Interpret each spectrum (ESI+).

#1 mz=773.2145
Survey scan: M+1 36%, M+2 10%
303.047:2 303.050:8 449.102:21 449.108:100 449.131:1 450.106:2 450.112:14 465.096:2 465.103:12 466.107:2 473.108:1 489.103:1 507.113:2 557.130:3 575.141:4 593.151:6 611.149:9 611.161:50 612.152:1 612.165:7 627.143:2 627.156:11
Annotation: The ion is C33H41O21+. Confidence 0.96. RT 27.5 min. CE 35.

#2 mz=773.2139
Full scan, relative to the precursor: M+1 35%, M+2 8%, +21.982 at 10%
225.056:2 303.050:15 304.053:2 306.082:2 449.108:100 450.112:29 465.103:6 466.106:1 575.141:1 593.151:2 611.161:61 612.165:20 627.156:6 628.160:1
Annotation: The ion is C33H41O21+. Confidence 0.96. RT 27.7 min. CE 35.

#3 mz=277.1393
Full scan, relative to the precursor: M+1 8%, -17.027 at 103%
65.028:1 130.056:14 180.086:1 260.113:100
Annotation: The ion is C11H21N2O6+. Confidence 0.98. RT 19.7 min. CE 35.

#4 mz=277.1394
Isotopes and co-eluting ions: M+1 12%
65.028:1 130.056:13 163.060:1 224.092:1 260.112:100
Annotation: The ion is C11H21N2O6+. Confidence 0.98. RT 18.6 min. CE 35.

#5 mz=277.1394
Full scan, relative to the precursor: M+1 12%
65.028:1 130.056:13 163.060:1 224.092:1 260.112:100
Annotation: The ion is C11H21N2O6+. Confidence 0.98. RT 18.8 min. CE 35.

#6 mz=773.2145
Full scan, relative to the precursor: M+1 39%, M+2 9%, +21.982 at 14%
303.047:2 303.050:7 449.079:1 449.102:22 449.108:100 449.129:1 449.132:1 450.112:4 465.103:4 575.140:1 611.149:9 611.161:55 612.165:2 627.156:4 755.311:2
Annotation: The ion is C33H41O21+. Confidence 0.96. RT 27.8 min. CE 35.

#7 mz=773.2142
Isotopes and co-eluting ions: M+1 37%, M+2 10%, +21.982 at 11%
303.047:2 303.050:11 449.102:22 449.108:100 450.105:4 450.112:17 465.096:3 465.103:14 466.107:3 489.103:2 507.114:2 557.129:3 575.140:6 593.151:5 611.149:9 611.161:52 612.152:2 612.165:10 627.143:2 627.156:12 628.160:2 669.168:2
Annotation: The ion is C33H41O21+. Confidence 0.96. RT 27.6 min. CE 35.

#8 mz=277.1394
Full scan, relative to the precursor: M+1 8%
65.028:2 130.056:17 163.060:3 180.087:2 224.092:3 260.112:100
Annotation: The ion is C11H21N2O6+. Confidence 0.98. RT 18.9 min. CE 35.

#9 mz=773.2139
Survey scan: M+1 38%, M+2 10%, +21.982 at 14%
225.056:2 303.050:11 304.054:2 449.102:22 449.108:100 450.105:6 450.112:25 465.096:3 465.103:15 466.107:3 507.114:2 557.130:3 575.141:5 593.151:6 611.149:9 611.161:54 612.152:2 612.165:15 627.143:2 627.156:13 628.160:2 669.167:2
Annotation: The ion is C33H41O21+. Confidence 0.96. RT 27.5 min. CE 35.

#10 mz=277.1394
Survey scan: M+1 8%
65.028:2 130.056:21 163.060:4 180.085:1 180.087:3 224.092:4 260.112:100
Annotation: The ion is C11H21N2O6+. Confidence 0.98. RT 18.5 min. CE 35.

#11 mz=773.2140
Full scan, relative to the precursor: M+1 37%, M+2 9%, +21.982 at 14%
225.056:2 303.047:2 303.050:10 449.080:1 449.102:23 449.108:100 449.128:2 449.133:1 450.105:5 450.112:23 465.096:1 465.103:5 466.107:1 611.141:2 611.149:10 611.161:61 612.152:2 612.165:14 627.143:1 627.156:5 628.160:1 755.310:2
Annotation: The ion is C33H41O21+. Confidence 0.96. RT 27.7 min. CE 35.

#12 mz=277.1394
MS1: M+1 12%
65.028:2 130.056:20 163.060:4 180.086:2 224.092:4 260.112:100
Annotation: The ion is C11H21N2O6+. Confidence 0.98. RT 19.0 min. CE 35.

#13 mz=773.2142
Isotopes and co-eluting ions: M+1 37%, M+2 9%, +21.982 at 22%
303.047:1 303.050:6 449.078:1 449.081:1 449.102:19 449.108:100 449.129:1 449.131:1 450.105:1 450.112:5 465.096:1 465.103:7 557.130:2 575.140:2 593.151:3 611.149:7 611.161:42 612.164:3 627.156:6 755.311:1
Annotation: The ion is C33H41O21+. Confidence 0.96. RT 27.6 min. CE 35.

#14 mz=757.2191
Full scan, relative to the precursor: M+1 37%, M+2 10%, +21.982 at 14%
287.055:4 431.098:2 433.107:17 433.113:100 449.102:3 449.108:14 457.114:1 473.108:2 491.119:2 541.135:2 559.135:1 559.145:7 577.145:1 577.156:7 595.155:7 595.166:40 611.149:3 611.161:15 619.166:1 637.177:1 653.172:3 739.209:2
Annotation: The ion is C33H41O20+. Confidence 0.94. RT 28.8 min. CE 35.

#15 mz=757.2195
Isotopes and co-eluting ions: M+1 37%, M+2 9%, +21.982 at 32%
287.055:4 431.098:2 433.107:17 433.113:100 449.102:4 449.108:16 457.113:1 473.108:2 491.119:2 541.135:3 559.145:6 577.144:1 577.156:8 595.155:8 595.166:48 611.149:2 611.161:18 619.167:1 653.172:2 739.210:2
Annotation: The ion is C33H41O20+. Confidence 0.94. RT 28.7 min. CE 35.

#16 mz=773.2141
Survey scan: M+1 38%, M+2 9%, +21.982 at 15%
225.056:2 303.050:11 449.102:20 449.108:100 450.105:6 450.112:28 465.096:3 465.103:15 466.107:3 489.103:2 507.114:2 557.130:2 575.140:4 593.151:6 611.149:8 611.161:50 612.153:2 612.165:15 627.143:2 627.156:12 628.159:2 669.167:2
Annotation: The ion is C33H41O21+. Confidence 0.96. RT 27.4 min. CE 35.

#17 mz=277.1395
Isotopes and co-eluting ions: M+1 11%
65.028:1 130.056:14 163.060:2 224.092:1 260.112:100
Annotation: The ion is C11H21N2O6+. Confidence 0.98. RT 18.6 min. CE 35.

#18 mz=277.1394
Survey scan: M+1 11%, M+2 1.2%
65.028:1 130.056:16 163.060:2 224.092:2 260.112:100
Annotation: The ion is C11H21N2O6+. Confidence 0.98. RT 18.8 min. CE 35.

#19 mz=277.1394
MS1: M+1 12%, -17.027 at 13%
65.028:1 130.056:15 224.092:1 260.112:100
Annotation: The ion is C11H21N2O6+. Confidence 0.98. RT 19.1 min. CE 35.

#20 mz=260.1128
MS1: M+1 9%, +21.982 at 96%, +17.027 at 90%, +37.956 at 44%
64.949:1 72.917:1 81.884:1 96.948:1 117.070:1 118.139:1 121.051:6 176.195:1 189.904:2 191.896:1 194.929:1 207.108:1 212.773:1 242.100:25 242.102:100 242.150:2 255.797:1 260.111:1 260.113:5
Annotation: The ion is C11H18NO6+. This ion alone may not settle the call. Confidence 0.95. RT 19.8 min. CE 35.

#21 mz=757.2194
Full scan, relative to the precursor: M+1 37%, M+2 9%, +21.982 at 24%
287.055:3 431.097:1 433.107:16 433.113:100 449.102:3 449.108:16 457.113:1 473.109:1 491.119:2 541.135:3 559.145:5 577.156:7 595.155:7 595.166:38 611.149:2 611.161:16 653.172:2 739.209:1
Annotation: The ion is C33H41O20+. Confidence 0.94. RT 28.7 min. CE 35.

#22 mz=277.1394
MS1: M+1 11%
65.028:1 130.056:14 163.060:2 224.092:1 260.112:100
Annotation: The ion is C11H21N2O6+. Confidence 0.98. RT 18.9 min. CE 35.

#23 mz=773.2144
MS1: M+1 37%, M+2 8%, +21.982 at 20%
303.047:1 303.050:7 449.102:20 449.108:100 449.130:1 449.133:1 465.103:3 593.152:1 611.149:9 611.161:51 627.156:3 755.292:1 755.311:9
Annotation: The ion is C33H41O21+. Confidence 0.96. RT 27.8 min. CE 35.

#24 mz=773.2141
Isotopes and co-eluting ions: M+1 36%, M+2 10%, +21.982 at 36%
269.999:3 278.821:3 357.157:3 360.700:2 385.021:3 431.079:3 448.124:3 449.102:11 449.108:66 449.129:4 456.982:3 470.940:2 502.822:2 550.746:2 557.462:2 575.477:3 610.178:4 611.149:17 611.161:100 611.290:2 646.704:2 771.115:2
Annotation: The ion is C33H41O21+. Confidence 0.96. RT 24.3 min. CE 35.

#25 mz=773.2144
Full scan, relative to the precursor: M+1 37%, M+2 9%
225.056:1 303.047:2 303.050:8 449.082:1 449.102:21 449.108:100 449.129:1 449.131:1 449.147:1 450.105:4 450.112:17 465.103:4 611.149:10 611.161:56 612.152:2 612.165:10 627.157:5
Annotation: The ion is C33H41O21+. Confidence 0.96. RT 27.8 min. CE 35.

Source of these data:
Study organism: Lotus japonicus
Acquired on: LTQ-FT (Thermo Fisher Scientific)
This injection: organism: Lotus japonicus; tissue: flower; ecotype: MG-20
Title: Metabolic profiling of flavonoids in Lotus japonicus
